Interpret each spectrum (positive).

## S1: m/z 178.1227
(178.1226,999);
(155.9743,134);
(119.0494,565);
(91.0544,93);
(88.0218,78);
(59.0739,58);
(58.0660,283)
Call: The ion is C11H16NO+. Eluted at 0.3 min.
Possible structures for C11H16NO [M]+ (probability): (3-formylphenyl)methyl-trimethylazanium, C[N+](C)(C)Cc1cccc(C=O)c1, p=0.18; (2-formylphenyl)methyl-trimethylazanium, C[N+](C)(C)Cc1ccccc1C=O, p=0.18; trimethyl(phenacyl)azanium, C[N+](C)(C)CC(=O)c1ccccc1, p=0.16; (4-formylphenyl)methyl-trimethylazanium, C[N+](C)(C)Cc1ccc(C=O)cc1, p=0.04; none of these, p=0.44
Annotated peaks: 178.1226 C11H16NO+ precursor; 119.0494 C8H7O+ loss of C3H9N; 91.0544 C7H7+ loss of C4H9NO; 58.0660 C3H8N+

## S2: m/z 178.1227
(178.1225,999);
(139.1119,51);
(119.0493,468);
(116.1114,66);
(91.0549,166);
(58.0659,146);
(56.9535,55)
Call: The ion is C11H16NO+. Eluted at 0.9 min.
Possible structures for C11H16NO [M]+ (probability): (3-formylphenyl)methyl-trimethylazanium, C[N+](C)(C)Cc1cccc(C=O)c1, p=0.17; (2-formylphenyl)methyl-trimethylazanium, C[N+](C)(C)Cc1ccccc1C=O, p=0.17; trimethyl(phenacyl)azanium, C[N+](C)(C)CC(=O)c1ccccc1, p=0.16; (4-formylphenyl)methyl-trimethylazanium, C[N+](C)(C)Cc1ccc(C=O)cc1, p=0.04; none of these, p=0.46
Annotated peaks: 178.1225 C11H16NO+ precursor; 139.1119 C9H15O+ loss of C2HN; 119.0493 C8H7O+ loss of C3H9N; 91.0549 C7H7+ loss of C4H9NO; 58.0659 C3H8N+

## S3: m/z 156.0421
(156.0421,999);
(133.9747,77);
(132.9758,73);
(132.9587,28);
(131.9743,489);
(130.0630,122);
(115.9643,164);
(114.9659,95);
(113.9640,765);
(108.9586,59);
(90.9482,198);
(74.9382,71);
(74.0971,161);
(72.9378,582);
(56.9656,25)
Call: Not annotated. Eluted at 1.1 min.

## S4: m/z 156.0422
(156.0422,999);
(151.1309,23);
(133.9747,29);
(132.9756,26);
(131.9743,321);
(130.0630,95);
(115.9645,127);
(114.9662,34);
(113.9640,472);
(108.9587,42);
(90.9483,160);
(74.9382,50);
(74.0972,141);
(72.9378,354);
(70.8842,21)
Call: No confident match or formula. Eluted at 1.6 min.

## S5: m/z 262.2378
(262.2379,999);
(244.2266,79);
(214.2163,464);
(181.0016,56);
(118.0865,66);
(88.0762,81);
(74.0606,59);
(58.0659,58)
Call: C14H32NO3+; most likely C14H31NO3 as [M+H]+. No structure assigned. Eluted at 2.2 min.
Possible structures for C14H31NO3 [M+H]+ (probability): N,N-bis(2-hydroxyethyl)decan-1-amine oxide, CCCCCCCCCC[N+]([O-])(CCO)CCO, p=0.35; none of these, p=0.65
Annotated peaks: 262.2379 C14H32NO3+ precursor; 244.2266 C14H30NO2+ loss of H2O; 214.2163 C13H28NO+ loss of CH4O2; 118.0865 C5H12NO2+; 88.0762 C4H10NO+; 74.0606 C3H8NO+; 58.0659 C3H8N+

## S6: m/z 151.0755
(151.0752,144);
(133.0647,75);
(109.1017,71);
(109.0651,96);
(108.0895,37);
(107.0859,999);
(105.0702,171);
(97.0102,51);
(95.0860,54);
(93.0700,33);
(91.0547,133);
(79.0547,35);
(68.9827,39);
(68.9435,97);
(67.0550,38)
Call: C9H11O2+; most likely C9H10O2 as [M+H]+. No structure assigned. Likely class: Benzene and substituted derivatives. Eluted at 2.2 min.
Possible structures for C9H10O2 [M+H]+ (probability): 3,4-Dimethylbenzoic acid, Cc1ccc(C(=O)O)cc1C, p=0.11; Hydrocinnamic acid, O=C(O)CCc1ccccc1, p=0.09; 3,5-dimethylbenzoic acid, Cc1cc(C)cc(C(=O)O)c1, p=0.08; 2,3-dimethylbenzoic acid, Cc1cccc(C(=O)O)c1C, p=0.07; 2,4-dimethylbenzoic acid, Cc1ccc(C(=O)O)c(C)c1, p=0.05; none of these, p=0.60
Annotated peaks: 151.0752 C9H11O2+ precursor; 133.0647 C9H9O+ loss of H2O; 109.0651 C7H9O+ loss of C2H2O; 107.0859 C8H11+ loss of CO2; 105.0702 C8H9+ loss of CH2O2; 95.0860 C7H11+ loss of C2O2; 91.0547 C7H7+ loss of C2H4O2

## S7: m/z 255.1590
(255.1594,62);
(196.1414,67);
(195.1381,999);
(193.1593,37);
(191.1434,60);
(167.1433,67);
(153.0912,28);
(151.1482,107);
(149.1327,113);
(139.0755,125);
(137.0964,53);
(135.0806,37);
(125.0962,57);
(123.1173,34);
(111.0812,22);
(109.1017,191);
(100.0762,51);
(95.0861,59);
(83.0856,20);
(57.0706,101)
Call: C14H23O4+; most likely C14H22O4 as [M+H]+. No structure assigned. Eluted at 2.3 min.
Annotated peaks: 255.1594 C14H23O4+ precursor; 195.1381 C12H19O2+ loss of C2H4O2; 191.1434 C13H19O+ loss of CH2O2 + H2O; 167.1433 C11H19O+ loss of C3H4O3; 151.1482 C11H19+; 149.1327 C11H17+; 139.0755 C8H11O2+; 137.0964 C9H13O+; 125.0962 C8H13O+; 109.1017 C8H13+; 95.0861 C7H11+; 57.0706 C4H9+

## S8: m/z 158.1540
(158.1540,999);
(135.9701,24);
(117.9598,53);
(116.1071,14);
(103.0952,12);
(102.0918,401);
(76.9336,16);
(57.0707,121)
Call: C9H20NO+; most likely C9H19NO as [M+H]+. No structure assigned. Eluted at 2.3 min.
Annotated peaks: 158.1540 C9H20NO+ precursor; 102.0918 C5H12NO+ loss of C4H8; 57.0707 C4H9+

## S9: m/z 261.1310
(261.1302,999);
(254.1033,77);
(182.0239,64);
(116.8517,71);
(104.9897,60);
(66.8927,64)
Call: Unassigned. Eluted at 2.4 min.

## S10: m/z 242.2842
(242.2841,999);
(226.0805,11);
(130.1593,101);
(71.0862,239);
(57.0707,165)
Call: The ion is C16H36N+. Likely class: Organonitrogen compounds. Eluted at 2.4 min.
Annotated peaks: 242.2841 C16H36N+ precursor; 130.1593 C8H20N+; 71.0862 C5H11+; 57.0707 C4H9+

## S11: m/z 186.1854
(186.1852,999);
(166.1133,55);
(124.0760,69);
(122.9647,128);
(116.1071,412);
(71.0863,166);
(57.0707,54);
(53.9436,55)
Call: C11H24NO+; most likely C11H23NO as [M+H]+. No structure assigned. Eluted at 2.5 min.
Possible structures for C11H23NO [M+H]+ (probability): CCC(C)CNC(=O)C(C)C(C)C (in silico), p=0.15; 3-methyl-N-(2-methylbutyl)pentanamide, CCC(C)CNC(=O)CC(C)CC, p=0.06; 2,3-dimethyl-N-(3-methylbutyl)butanamide, CC(C)CCNC(=O)C(C)C(C)C, p=0.03; N-[(2S)-2-methylbutyl]hexanamide, CCCCCC(=O)NCC(C)CC, p=0.03; none of these, p=0.73
Annotated peaks: 186.1852 C11H24NO+ precursor; 116.1071 C6H14NO+ loss of C5H10; 71.0863 C5H11+; 57.0707 C4H9+

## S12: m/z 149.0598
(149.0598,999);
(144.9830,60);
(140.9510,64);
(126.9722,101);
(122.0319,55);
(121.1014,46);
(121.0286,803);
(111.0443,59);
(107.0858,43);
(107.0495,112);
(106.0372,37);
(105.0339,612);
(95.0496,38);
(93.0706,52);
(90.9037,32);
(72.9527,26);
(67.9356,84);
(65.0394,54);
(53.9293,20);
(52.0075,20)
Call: The ion is C9H9O2+. Eluted at 2.5 min.
Annotated peaks: 149.0598 C9H9O2+ precursor; 121.0286 C7H5O2+ loss of C2H4; 111.0443 C6H7O2+ loss of C3H2; 107.0495 C7H7O+ loss of C2H2O; 105.0339 C7H5O+ loss of C2H4O; 95.0496 C6H7O+ loss of C3H2O; 93.0706 C7H9+ loss of C2O2; 65.0394 C5H5+ loss of C4H4O2

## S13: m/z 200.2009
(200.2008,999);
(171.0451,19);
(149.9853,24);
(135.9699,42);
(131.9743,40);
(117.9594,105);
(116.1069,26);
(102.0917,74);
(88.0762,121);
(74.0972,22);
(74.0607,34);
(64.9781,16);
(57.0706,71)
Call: C12H26NO+; most likely C12H25NO as [M+H]+. No structure assigned. Likely class: Fatty Acyls. Eluted at 2.5 min.
Possible structures for C12H25NO [M+H]+ (probability): N,N-diethyloctanamide, CCCCCCCC(=O)N(CC)CC, p=0.09; Dodecanamide, CCCCCCCCCCCC(N)=O, p=0.07; none of these, p=0.84
Annotated peaks: 200.2008 C12H26NO+ precursor; 116.1069 C6H14NO+ loss of C6H12; 102.0917 C5H12NO+ loss of C7H14; 88.0762 C4H10NO+; 74.0972 C4H12N+; 74.0607 C3H8NO+; 57.0706 C4H9+

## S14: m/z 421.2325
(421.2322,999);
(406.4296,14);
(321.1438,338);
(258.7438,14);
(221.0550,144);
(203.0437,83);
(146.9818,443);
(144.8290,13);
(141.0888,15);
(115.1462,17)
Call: C18H39NaO7P+; most likely C18H39O7P as [M+Na]+. No structure assigned. Likely class: Organic phosphoric acids and derivatives. Eluted at 2.6 min.
Annotated peaks: 421.2322 C18H39NaO7P+ precursor; 321.1438 C12H27NaO6P+; 221.0550 C6H15NaO5P+; 146.9818 C2H5NaO4P+

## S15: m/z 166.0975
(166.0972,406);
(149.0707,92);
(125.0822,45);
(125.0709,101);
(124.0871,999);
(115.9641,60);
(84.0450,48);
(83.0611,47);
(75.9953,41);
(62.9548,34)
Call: The ion is C8H12N3O+. Likely class: Organonitrogen compounds. Eluted at 5.7 min.
Annotated peaks: 166.0972 C8H12N3O+ precursor; 149.0707 C8H9N2O+ loss of NH3; 125.0709 C6H9N2O+ loss of C2H3N; 124.0871 C6H10N3+ loss of C2H2O; 84.0450 C4H6NO+ loss of C4H6N2; 83.0611 C4H7N2+ loss of C4H5NO

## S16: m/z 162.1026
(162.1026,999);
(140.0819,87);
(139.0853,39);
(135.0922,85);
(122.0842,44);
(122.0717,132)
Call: C9H12N3+; most likely C9H11N3 as [M+H]+. No structure assigned. Eluted at 5.8 min.
Annotated peaks: 162.1026 C9H12N3+ precursor; 135.0922 C8H11N2+ loss of HCN; 122.0842 C7H10N2+•; 122.0717 C6H8N3+ loss of C3H4

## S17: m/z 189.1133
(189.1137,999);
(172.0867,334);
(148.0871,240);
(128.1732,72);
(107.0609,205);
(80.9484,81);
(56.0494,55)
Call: The ion is C10H13N4+. Eluted at 5.8 min.
Annotated peaks: 189.1137 C10H13N4+ precursor; 172.0867 C10H10N3+ loss of NH3; 148.0871 C8H10N3+ loss of C2H3N; 107.0609 C6H7N2+ loss of C4H6N2; 56.0494 C3H6N+

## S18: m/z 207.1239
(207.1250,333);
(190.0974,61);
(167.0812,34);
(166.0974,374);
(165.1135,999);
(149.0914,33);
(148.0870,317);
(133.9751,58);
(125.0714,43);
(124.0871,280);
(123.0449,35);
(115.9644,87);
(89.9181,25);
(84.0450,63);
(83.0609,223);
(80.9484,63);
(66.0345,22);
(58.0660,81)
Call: The ion is C10H15N4O+. Eluted at 5.8 min.
Annotated peaks: 207.1250 C10H15N4O+ precursor; 190.0974 C10H12N3O+ loss of NH3; 166.0974 C8H12N3O+ loss of C2H3N; 165.1135 C8H13N4+ loss of C2H2O; 148.0870 C8H10N3+ loss of C2H5NO; 125.0714 C6H9N2O+ loss of C4H6N2; 124.0871 C6H10N3+ loss of C4H5NO; 84.0450 C4H6NO+; 83.0609 C4H7N2+; 58.0660 C3H8N+

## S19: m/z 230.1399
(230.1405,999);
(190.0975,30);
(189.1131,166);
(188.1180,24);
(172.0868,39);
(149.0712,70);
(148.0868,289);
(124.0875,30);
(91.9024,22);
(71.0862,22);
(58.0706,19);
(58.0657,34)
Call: Ion formula probably C12H16N5+. Eluted at 5.8 min.
Annotated peaks: 230.1405 C12H16N5+ precursor; 189.1131 C10H13N4+ loss of C2H3N; 188.1180 C11H14N3+ loss of CH2N2; 172.0868 C10H10N3+ loss of C2H6N2; 148.0868 C8H10N3+ loss of C4H6N2; 124.0875 C6H10N3+; 71.0862 C5H11+; 58.0657 C3H8N+

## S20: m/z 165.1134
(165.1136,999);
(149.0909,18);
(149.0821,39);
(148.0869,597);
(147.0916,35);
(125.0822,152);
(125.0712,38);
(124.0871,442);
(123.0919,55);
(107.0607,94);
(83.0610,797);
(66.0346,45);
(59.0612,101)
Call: The ion is C8H13N4+. Eluted at 5.8 min.
Annotated peaks: 165.1136 C8H13N4+ precursor; 149.0821 C7H9N4+ loss of CH4; 148.0869 C8H10N3+ loss of NH3; 125.0822 C5H9N4+ loss of C3H4; 124.0871 C6H10N3+ loss of C2H3N; 123.0919 C7H11N2+ loss of CH2N2; 107.0607 C6H7N2+ loss of C2H6N2; 83.0610 C4H7N2+ loss of C4H6N2; 66.0346 C4H4N+ loss of C4H9N3; 59.0612 C2H7N2+

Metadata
Species named by the depositors: Rattus norvegicus
Instrument: Q Exactive
Method: wash method
Project: ONR Primary - Stool and Plasma
